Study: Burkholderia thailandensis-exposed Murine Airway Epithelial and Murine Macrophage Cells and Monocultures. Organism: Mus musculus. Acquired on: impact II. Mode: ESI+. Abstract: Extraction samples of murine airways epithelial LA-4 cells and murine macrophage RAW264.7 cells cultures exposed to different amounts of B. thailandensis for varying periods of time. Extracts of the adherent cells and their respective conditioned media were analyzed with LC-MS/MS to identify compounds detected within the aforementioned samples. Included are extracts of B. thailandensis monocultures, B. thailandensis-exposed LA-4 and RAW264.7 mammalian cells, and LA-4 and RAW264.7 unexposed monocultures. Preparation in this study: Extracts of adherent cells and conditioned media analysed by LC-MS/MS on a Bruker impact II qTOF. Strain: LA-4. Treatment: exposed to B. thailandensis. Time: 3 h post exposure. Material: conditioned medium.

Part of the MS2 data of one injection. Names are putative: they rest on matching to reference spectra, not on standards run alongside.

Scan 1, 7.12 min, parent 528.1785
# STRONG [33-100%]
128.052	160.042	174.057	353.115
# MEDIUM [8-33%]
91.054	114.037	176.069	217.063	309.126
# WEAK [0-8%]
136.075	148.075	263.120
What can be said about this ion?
C26H30N3O7S+; most likely C26H29N3O7S as [M+H]+. No structure assigned. Class: Peptidomimetics. Confidence 0.95.
Ranked candidates for C26H29N3O7S [M+H]+: CC1(C)SC(C(NC(=O)Cc2ccccc2)C(=O)O)N(C(=O)CNC(=O)Cc2ccccc2)C1C(=O)O: 0.19 | none of these: 0.81
Peak formulas, by exact mass: 91.054: C7H7+ | 114.037: C5H8NS+ | 128.052: C6H10NS+ | 136.075: C8H10NO+ | 148.075: C9H10NO+ | 160.042: C6H10NO2S+ | 174.057: C7H12NO2S+ | 176.069: C10H10NO2+ | 263.120: C14H19N2OS+

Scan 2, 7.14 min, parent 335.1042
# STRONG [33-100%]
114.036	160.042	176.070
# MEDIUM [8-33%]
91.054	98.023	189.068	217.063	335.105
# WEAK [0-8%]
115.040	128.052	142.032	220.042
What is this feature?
Level 2: Penicillin G | C16H18N2O4S | [M+H]+ | CC1(C)SC2C(NC(=O)Cc3ccccc3)C(=O)N2C1C(=O)O.
Peak formulas, by exact mass: 91.054: C7H7+ benzyl/tropylium | 98.023: C4H4NO2+ | 114.036: C5H8NS+ | 128.052: C6H10NS+ | 142.032: C6H8NOS+ | 160.042: C6H10NO2S+ | 176.070: C10H10NO2+ | 335.105: precursor

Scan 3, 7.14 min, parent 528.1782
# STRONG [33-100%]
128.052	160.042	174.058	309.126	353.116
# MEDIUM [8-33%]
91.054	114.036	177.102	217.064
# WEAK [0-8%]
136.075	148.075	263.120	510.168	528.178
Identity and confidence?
C26H30N3O7S+; most likely C26H29N3O7S as [M+H]+. No structure assigned. Confidence 0.95.
Ranked candidates for C26H29N3O7S [M+H]+: CC1(C)SC(C(NC(=O)Cc2ccccc2)C(=O)O)N(C(=O)CNC(=O)Cc2ccccc2)C1C(=O)O: 0.19 | none of these: 0.81
Peak formulas, by exact mass: 91.054: C7H7+ | 114.036: C5H8NS+ | 128.052: C6H10NS+ | 136.075: C8H10NO+ | 148.075: C9H10NO+ | 160.042: C6H10NO2S+ | 174.058: C7H12NO2S+ | 217.064: C16H9O+ | 263.120: C14H19N2OS+ | 309.126: C23H17O+ | 353.116: C24H17O3+ | 510.168: C26H28N3O6S+ (loss of H2O) | 528.178: precursor

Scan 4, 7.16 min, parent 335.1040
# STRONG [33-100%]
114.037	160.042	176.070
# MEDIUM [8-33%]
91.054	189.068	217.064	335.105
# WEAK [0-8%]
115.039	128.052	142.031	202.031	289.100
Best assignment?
Neutral formula C16H18N2O4S ([M+H]+); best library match Penicillin G, SMILES C1(=O)C(NC(=O)Cc2ccccc2)C2SC(C)(C)C(C(=O)O)N12.
Peak formulas, by exact mass: 91.054: C7H7+ benzyl/tropylium | 114.037: C5H8NS+ | 128.052: C6H10NS+ | 142.031: C6H8NOS+ | 160.042: C6H10NO2S+ | 176.070: C10H10NO2+ | 202.031: C11H8NOS+ | 289.100: C15H17N2O2S+ (loss of CH2O2) | 335.105: precursor

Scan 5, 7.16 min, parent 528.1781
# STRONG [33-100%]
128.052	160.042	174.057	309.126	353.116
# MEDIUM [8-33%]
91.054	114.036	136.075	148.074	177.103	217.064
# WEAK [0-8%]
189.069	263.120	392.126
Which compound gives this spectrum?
C26H30N3O7S+; most likely C26H29N3O7S as [M+H]+. No structure assigned. Confidence 0.95.
Ranked candidates for C26H29N3O7S [M+H]+: CC1(C)SC(C(NC(=O)Cc2ccccc2)C(=O)O)N(C(=O)CNC(=O)Cc2ccccc2)C1C(=O)O: 0.19 | none of these: 0.81
Peak formulas, by exact mass: 91.054: C7H7+ | 114.036: C5H8NS+ | 128.052: C6H10NS+ | 136.075: C8H10NO+ | 148.074: C9H10NO+ | 160.042: C6H10NO2S+ | 174.057: C7H12NO2S+ | 189.069: C15H9+ | 217.064: C16H9O+ | 263.120: C14H19N2OS+ | 353.116: C24H17O3+ | 392.126: C18H22N3O5S+

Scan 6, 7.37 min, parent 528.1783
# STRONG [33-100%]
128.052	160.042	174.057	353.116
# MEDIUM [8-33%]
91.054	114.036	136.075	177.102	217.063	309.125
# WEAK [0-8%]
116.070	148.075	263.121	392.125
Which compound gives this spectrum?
C26H30N3O7S+; most likely C26H29N3O7S as [M+H]+. No structure assigned. Confidence 0.95.
Ranked candidates for C26H29N3O7S [M+H]+: CC1(C)SC(C(NC(=O)Cc2ccccc2)C(=O)O)N(C(=O)CNC(=O)Cc2ccccc2)C1C(=O)O: 0.19 | none of these: 0.81
Peak formulas, by exact mass: 91.054: C7H7+ | 114.036: C5H8NS+ | 116.070: C5H10NO2+ | 128.052: C6H10NS+ | 136.075: C8H10NO+ | 148.075: C9H10NO+ | 160.042: C6H10NO2S+ | 174.057: C7H12NO2S+ | 177.102: C10H13N2O+ | 263.121: C10H19N2O6+ | 392.125: C18H22N3O5S+

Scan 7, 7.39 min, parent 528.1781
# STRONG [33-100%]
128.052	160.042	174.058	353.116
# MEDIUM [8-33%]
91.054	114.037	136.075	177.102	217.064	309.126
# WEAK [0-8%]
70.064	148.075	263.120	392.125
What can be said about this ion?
C26H30N3O7S+; most likely C26H29N3O7S as [M+H]+. No structure assigned. Confidence 0.95.
Ranked candidates for C26H29N3O7S [M+H]+: CC1(C)SC(C(NC(=O)Cc2ccccc2)C(=O)O)N(C(=O)CNC(=O)Cc2ccccc2)C1C(=O)O: 0.19 | none of these: 0.81
Peak formulas, by exact mass: 91.054: C7H7+ | 114.037: C5H8NS+ | 128.052: C6H10NS+ | 136.075: C8H10NO+ | 148.075: C9H10NO+ | 160.042: C6H10NO2S+ | 174.058: C7H12NO2S+ | 177.102: C10H13N2O+ | 263.120: C14H19N2OS+ | 309.126: C23H17O+ | 392.125: C18H22N3O5S+

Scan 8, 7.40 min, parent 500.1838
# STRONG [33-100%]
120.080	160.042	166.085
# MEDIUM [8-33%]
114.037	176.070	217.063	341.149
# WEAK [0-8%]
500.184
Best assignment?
C25H30N3O6S+; most likely C25H29N3O6S as [M+H]+. No structure assigned. Class: Carboxylic acids and derivatives. Confidence 0.98.
Ranked candidates for C25H29N3O6S [M+H]+: CC1(C)SC(C(NC(=O)Cc2ccccc2)C(=O)NC(Cc2ccccc2)C(=O)O)NC1C(=O)O (in silico): 0.23 | none of these: 0.77
Peak formulas, by exact mass: 114.037: C5H8NS+ | 120.080: C8H10N+ | 160.042: C6H10NO2S+ | 166.085: C9H12NO2+ | 176.070: C10H10NO2+ | 341.149: C22H19N3O+• | 500.184: precursor

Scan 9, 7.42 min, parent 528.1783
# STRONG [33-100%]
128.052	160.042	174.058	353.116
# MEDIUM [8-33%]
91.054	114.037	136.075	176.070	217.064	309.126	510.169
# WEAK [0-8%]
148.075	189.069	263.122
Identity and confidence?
C26H30N3O7S+; most likely C26H29N3O7S as [M+H]+. No structure assigned. Confidence 0.95.
Ranked candidates for C26H29N3O7S [M+H]+: CC1(C)SC(C(NC(=O)Cc2ccccc2)C(=O)O)N(C(=O)CNC(=O)Cc2ccccc2)C1C(=O)O: 0.19 | none of these: 0.81
Peak formulas, by exact mass: 91.054: C7H7+ | 114.037: C5H8NS+ | 128.052: C6H10NS+ | 136.075: C8H10NO+ | 148.075: C9H10NO+ | 160.042: C6H10NO2S+ | 174.058: C7H12NO2S+ | 176.070: C10H10NO2+ | 217.064: C16H9O+ | 263.122: C10H19N2O6+ | 353.116: C24H17O3+

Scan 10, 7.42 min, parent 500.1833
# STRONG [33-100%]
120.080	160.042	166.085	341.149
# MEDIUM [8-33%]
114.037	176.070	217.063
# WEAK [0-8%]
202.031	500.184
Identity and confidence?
C25H30N3O6S+; most likely C25H29N3O6S as [M+H]+. No structure assigned. Confidence 0.98.
Ranked candidates for C25H29N3O6S [M+H]+: CC1(C)SC(C(NC(=O)Cc2ccccc2)C(=O)NC(Cc2ccccc2)C(=O)O)NC1C(=O)O (in silico): 0.23 | none of these: 0.77
Peak formulas, by exact mass: 114.037: C5H8NS+ | 120.080: C8H10N+ | 160.042: C6H10NO2S+ | 166.085: C9H12NO2+ | 176.070: C10H10NO2+ | 341.149: C22H19N3O+• | 500.184: precursor

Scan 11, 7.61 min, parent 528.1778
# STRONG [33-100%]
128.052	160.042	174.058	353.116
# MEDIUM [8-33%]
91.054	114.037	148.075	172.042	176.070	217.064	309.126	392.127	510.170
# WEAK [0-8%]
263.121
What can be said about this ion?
C26H30N3O7S+; most likely C26H29N3O7S as [M+H]+. No structure assigned. Confidence 0.94.
Ranked candidates for C26H29N3O7S [M+H]+: CC1(C)SC(C(NC(=O)Cc2ccccc2)C(=O)O)N(C(=O)CNC(=O)Cc2ccccc2)C1C(=O)O: 0.19 | none of these: 0.81
Peak formulas, by exact mass: 91.054: C7H7+ | 114.037: C5H8NS+ | 128.052: C6H10NS+ | 148.075: C9H10NO+ | 160.042: C6H10NO2S+ | 172.042: C7H10NO2S+ | 174.058: C7H12NO2S+ | 176.070: C10H10NO2+ | 263.121: C14H19N2OS+ | 309.126: C23H17O+ | 353.116: C24H17O3+ | 392.127: C20H24O6S+•

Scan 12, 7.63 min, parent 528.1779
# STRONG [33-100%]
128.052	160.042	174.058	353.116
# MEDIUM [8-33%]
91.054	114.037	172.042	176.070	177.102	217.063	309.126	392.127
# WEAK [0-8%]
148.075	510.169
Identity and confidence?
C26H30N3O7S+; most likely C26H29N3O7S as [M+H]+. No structure assigned. Class: Peptidomimetics. Confidence 0.94.
Ranked candidates for C26H29N3O7S [M+H]+: CC1(C)SC(C(NC(=O)Cc2ccccc2)C(=O)O)N(C(=O)CNC(=O)Cc2ccccc2)C1C(=O)O: 0.19 | none of these: 0.81
Peak formulas, by exact mass: 91.054: C7H7+ | 114.037: C5H8NS+ | 128.052: C6H10NS+ | 148.075: C9H10NO+ | 160.042: C6H10NO2S+ | 172.042: C7H10NO2S+ | 174.058: C7H12NO2S+ | 176.070: C10H10NO2+ | 177.102: C10H13N2O+

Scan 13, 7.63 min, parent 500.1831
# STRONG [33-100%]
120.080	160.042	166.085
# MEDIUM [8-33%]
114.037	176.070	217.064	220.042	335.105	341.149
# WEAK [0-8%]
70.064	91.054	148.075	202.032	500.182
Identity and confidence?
C25H30N3O6S+; most likely C25H29N3O6S as [M+H]+. No structure assigned. Class: Carboxylic acids and derivatives. Confidence 0.98.
Ranked candidates for C25H29N3O6S [M+H]+: CC1(C)SC(C(NC(=O)Cc2ccccc2)C(=O)NC(Cc2ccccc2)C(=O)O)NC1C(=O)O (in silico): 0.23 | none of these: 0.77
Peak formulas, by exact mass: 91.054: C7H7+ | 114.037: C5H8NS+ | 120.080: C8H10N+ | 148.075: C9H10NO+ | 160.042: C6H10NO2S+ | 166.085: C9H12NO2+ | 176.070: C10H10NO2+ | 202.032: C11H8NOS+ | 220.042: C11H10NO2S+ | 341.149: C22H19N3O+• | 500.182: precursor

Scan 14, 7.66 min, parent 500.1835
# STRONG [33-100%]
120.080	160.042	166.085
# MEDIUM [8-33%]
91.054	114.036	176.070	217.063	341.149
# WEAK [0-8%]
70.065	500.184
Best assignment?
C25H30N3O6S+; most likely C25H29N3O6S as [M+H]+. No structure assigned. Class: Carboxylic acids and derivatives. Confidence 0.98.
Ranked candidates for C25H29N3O6S [M+H]+: CC1(C)SC(C(NC(=O)Cc2ccccc2)C(=O)NC(Cc2ccccc2)C(=O)O)NC1C(=O)O (in silico): 0.23 | none of these: 0.77
Peak formulas, by exact mass: 91.054: C7H7+ | 114.036: C5H8NS+ | 120.080: C8H10N+ | 160.042: C6H10NO2S+ | 166.085: C9H12NO2+ | 176.070: C10H10NO2+ | 341.149: C19H21N2O4+ | 500.184: precursor

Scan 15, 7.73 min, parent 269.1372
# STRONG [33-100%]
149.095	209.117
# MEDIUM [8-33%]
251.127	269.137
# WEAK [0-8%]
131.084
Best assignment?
C14H21O5+; most likely C14H20O5 as [M+H]+. No structure assigned. Confidence 0.93.
Ranked candidates for C14H20O5 [M+H]+: CCCCCc1oc(CCC(=O)O)c(C(=O)O)c1C: 0.11 | (3-acetyloxy-5-hydroxy-1-adamantyl) acetate, CC(=O)OC12CC3CC(O)(C1)CC(OC(C)=O)(C3)C2: 0.05 | none of these: 0.84
Peak formulas, by exact mass: 131.084: C10H11+ | 149.095: C10H13O+ | 209.117: C12H17O3+ (loss of C2H4O2) | 251.127: C14H19O4+ (loss of H2O) | 269.137: precursor

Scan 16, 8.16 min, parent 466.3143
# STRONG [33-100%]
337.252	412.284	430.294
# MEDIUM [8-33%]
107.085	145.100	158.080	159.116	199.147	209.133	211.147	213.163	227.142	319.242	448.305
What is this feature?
glycocholic acid, C26H43NO6, [M+H]+, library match (level 2). SMILES CC(CCC(=O)NCC(=O)O)C1CCC2C3C(O)CC4CC(O)CCC4(C)C3CC(O)C12C.
Peak formulas, by exact mass: 107.085: C8H11+ | 145.100: C11H13+ | 158.080: C7H12NO3+ from *C(C)CCC(=O)NCC(=O)O | 159.116: C12H15+ | 199.147: C15H19+ | 211.147: C16H19+ | 213.163: C16H21+ | 227.142: C16H19O+ | 337.252: C24H33O+ | 412.284: C26H38NO3+ (loss of 3 H2O) | 430.294: C26H40NO4+ (loss of 2 H2O)

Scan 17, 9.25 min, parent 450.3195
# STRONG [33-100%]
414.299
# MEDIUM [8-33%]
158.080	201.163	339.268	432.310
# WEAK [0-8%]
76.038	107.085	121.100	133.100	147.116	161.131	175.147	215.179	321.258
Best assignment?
Formula C26H43NO5, ion [M+H]+. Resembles Glycoursodeoxycholic acid (CC(CCC(=O)NCC(=O)O)C1CCC2C3C(O)CC4CC(O)CCC4(C)C3CCC12C) but not peak for peak; possibly an isomer. Ambiguous: glycodeoxycholic acid (CC(CCC(=O)NCC(=O)O)C1CCC2C3CCC4CC(O)CCC4(C)C3CC(O)C12C) fits too.
Peak formulas, by exact mass: 76.038: C2H6NO2+ | 158.080: C7H12NO3+ | 161.131: C12H17+ | 175.147: C13H19+ | 201.163: C15H21+ | 215.179: C16H23+ | 414.299: C26H40NO3+ (loss of 2 H2O) | 432.310: C26H42NO4+ (loss of H2O)

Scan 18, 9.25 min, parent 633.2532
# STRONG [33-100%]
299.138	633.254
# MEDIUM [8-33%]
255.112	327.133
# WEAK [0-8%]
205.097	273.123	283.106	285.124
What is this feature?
Not annotated.

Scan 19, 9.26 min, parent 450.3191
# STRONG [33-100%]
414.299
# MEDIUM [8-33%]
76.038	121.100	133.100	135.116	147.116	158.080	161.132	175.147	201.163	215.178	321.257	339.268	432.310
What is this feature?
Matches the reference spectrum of Glycoursodeoxycholic acid. Formula C26H43NO5, ion [M+H]+, structure CC(CCC(=O)NCC(=O)O)C1CCC2C3C(O)CC4CC(O)CCC4(C)C3CCC12C. Could also be glycodeoxycholic acid (CC(CCC(=O)NCC(=O)O)C1CCC2C3CCC4CC(O)CCC4(C)C3CC(O)C12C).
Peak formulas, by exact mass: 76.038: C2H6NO2+ | 121.100: C9H13+ | 133.100: C10H13+ | 135.116: C10H15+ | 147.116: C11H15+ | 158.080: C7H12NO3+ | 161.132: C12H17+ | 175.147: C13H19+ | 201.163: C15H21+ | 215.178: C16H23+ | 321.257: C24H33+ | 414.299: C26H40NO3+ (loss of 2 H2O) | 432.310: C26H42NO4+ (loss of H2O)

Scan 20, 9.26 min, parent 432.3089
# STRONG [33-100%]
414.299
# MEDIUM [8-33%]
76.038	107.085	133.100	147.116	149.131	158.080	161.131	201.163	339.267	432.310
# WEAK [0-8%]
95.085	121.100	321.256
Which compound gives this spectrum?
Composition C26H42NO4+; not identified further. Possibly formed in the source. Confidence 1.00.
Peak formulas, by exact mass: 76.038: C2H6NO2+ | 95.085: C7H11+ | 107.085: C8H11+ | 121.100: C9H13+ | 133.100: C10H13+ | 147.116: C11H15+ | 149.131: C11H17+ | 158.080: C7H12NO3+ | 161.131: C12H17+ | 201.163: C15H21+ | 321.256: C24H33+ | 339.267: C24H35O+ (loss of C2H7NO3) | 414.299: C26H40NO3+ (loss of H2O) | 432.310: precursor

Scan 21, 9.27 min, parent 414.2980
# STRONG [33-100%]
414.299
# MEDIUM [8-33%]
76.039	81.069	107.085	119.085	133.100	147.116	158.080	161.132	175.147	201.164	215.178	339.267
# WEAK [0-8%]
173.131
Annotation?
Composition C26H40NO3+; not identified further. Possibly formed in the source. Confidence 1.00.
Peak formulas, by exact mass: 76.039: C2H6NO2+ | 81.069: C6H9+ | 107.085: C8H11+ | 119.085: C9H11+ | 133.100: C10H13+ | 147.116: C11H15+ | 158.080: C7H12NO3+ | 161.132: C12H17+ | 173.131: C13H17+ | 175.147: C13H19+ | 215.178: C16H23+ | 339.267: C24H35O+ (loss of C2H5NO2) | 414.299: precursor

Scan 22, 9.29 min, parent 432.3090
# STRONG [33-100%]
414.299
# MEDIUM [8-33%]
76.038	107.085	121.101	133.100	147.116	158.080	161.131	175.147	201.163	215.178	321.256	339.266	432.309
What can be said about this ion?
Composition C26H42NO4+; not identified further. Class: Steroids and steroid derivatives. Possibly formed in the source. Confidence 1.00.
Peak formulas, by exact mass: 76.038: C2H6NO2+ | 107.085: C8H11+ | 121.101: C9H13+ | 133.100: C10H13+ | 147.116: C11H15+ | 158.080: C7H12NO3+ | 161.131: C12H17+ | 175.147: C13H19+ | 201.163: C15H21+ | 215.178: C16H23+ | 321.256: C24H33+ | 339.266: C24H35O+ (loss of C2H7NO3) | 414.299: C26H40NO3+ (loss of H2O) | 432.309: precursor

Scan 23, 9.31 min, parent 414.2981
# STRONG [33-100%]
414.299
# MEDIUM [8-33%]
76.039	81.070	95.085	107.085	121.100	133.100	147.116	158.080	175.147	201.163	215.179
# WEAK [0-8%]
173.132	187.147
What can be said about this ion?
Composition C26H40NO3+; not identified further. Class: Steroids and steroid derivatives. Possibly formed in the source. Confidence 1.00.
Peak formulas, by exact mass: 76.039: C2H6NO2+ | 81.070: C6H9+ | 95.085: C7H11+ | 107.085: C8H11+ | 121.100: C9H13+ | 133.100: C10H13+ | 147.116: C11H15+ | 158.080: C7H12NO3+ | 173.132: C13H17+ | 175.147: C13H19+ | 187.147: C14H19+ | 201.163: C15H21+ | 414.299: precursor

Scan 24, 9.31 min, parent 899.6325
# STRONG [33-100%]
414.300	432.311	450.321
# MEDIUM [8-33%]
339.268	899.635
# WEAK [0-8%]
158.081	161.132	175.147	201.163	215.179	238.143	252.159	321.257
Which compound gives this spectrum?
Composition C52H87N2O10+; not identified further. Confidence 1.00.
Peak formulas, by exact mass: 158.081: C7H12NO3+ | 201.163: C15H21+ | 414.300: C29H38N2+• | 432.311: C29H40N2O+• | 450.321: C29H42N2O2+• | 899.635: precursor

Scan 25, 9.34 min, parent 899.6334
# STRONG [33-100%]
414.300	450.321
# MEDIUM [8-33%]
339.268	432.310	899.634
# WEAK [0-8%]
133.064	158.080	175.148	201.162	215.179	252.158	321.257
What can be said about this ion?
Composition C52H87N2O10+; not identified further. Confidence 1.00.
Peak formulas, by exact mass: 158.080: C7H12NO3+ | 175.148: C13H19+ | 201.162: C15H21+ | 414.300: C29H38N2+• | 432.310: C29H40N2O+• | 450.321: C29H42N2O2+• | 899.634: precursor

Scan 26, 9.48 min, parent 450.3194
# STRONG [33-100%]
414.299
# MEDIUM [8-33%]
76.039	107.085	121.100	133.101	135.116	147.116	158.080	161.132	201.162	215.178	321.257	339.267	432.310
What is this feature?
Level 2: Glycoursodeoxycholic acid | C26H43NO5 | [M+H]+ | CC(CCC(=O)NCC(=O)O)C1CCC2C3C(O)CC4CC(O)CCC4(C)C3CCC12C Could also be glycodeoxycholic acid (CC(CCC(=O)NCC(=O)O)C1CCC2C3CCC4CC(O)CCC4(C)C3CC(O)C12C).
Peak formulas, by exact mass: 76.039: C2H6NO2+ | 107.085: C8H11+ | 121.100: C9H13+ | 133.101: C10H13+ | 135.116: C10H15+ | 147.116: C11H15+ | 158.080: C7H12NO3+ | 161.132: C12H17+ | 201.162: C15H21+ | 215.178: C16H23+ | 321.257: C24H33+ | 339.267: C24H35O+ | 414.299: C26H40NO3+ (loss of 2 H2O) | 432.310: C26H42NO4+ (loss of H2O)

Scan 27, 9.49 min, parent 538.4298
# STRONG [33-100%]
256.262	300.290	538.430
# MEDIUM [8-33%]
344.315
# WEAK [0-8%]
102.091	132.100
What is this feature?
Not annotated.

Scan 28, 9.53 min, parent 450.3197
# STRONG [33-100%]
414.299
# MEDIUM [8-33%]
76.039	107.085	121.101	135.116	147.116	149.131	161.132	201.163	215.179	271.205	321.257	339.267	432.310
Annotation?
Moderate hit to Glycoursodeoxycholic acid, CC(CCC(=O)NCC(=O)O)C1CCC2C3C(O)CC4CC(O)CCC4(C)C3CCC12C; C26H43NO5 as [M+H]+. The formula is firmer than the structure. Ambiguous: glycodeoxycholic acid (CC(CCC(=O)NCC(=O)O)C1CCC2C3CCC4CC(O)CCC4(C)C3CC(O)C12C) fits too.
Peak formulas, by exact mass: 76.039: C2H6NO2+ | 107.085: C8H11+ | 121.101: C9H13+ | 135.116: C10H15+ | 147.116: C11H15+ | 149.131: C11H17+ | 161.132: C12H17+ | 201.163: C15H21+ | 215.179: C16H23+ | 321.257: C24H33+ | 339.267: C24H35O+ | 414.299: C26H40NO3+ (loss of 2 H2O) | 432.310: C26H42NO4+ (loss of H2O)

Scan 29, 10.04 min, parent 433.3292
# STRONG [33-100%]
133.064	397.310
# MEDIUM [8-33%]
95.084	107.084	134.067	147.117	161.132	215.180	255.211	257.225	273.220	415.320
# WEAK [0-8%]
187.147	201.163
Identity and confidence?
Composition C27H45O4+; not identified further. Confidence 0.99.
Peak formulas, by exact mass: 95.084: C7H11+ | 107.084: C8H11+ | 133.064: C9H9O+ | 147.117: C11H15+ | 161.132: C12H17+ | 187.147: C14H19+ | 201.163: C15H21+ | 257.225: C19H29+ | 273.220: C19H29O+ | 415.320: C27H43O3+ (loss of H2O)

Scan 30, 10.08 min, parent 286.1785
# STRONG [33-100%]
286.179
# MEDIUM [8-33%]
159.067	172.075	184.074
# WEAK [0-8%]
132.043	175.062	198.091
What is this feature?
Level 4: C18H23NO2 | [M+H]+.
Peak formulas, by exact mass: 132.043: C8H6NO+ | 159.067: C10H9NO+• | 172.075: C11H10NO+ | 175.062: C10H9NO2+• | 184.074: C12H10NO+ | 198.091: C13H12NO+ (loss of C5H12O) | 286.179: precursor

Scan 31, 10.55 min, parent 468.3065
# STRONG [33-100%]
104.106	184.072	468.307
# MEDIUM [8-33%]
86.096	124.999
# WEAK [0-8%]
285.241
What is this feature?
[M+H]+ of LPC 14:0, C22H46NO7P (rule-based lipid annotation).
Peak formulas, by exact mass: 86.096: C5H12N+ | 104.106: C5H14NO+ | 124.999: C2H6O4P+ | 184.072: C5H15NO4P+ | 468.307: precursor

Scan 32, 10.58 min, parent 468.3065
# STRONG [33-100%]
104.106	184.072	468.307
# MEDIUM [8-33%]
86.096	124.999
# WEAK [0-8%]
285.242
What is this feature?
lysophosphatidylcholine; LPC 14:0; C22H46NO7P; [M+H]+.
Peak formulas, by exact mass: 86.096: C5H12N+ | 104.106: C5H14NO+ | 124.999: C2H6O4P+ | 184.072: C5H15NO4P+ | 468.307: precursor

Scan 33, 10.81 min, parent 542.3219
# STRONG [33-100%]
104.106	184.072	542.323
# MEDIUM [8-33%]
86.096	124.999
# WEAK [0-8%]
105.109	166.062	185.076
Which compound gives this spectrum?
[M+H]+ of LPC 20:5, C28H48NO7P (rule-based lipid annotation).
Peak formulas, by exact mass: 86.096: C5H12N+ | 104.106: C5H14NO+ | 124.999: C2H6O4P+ | 184.072: C5H15NO4P+ | 542.323: precursor
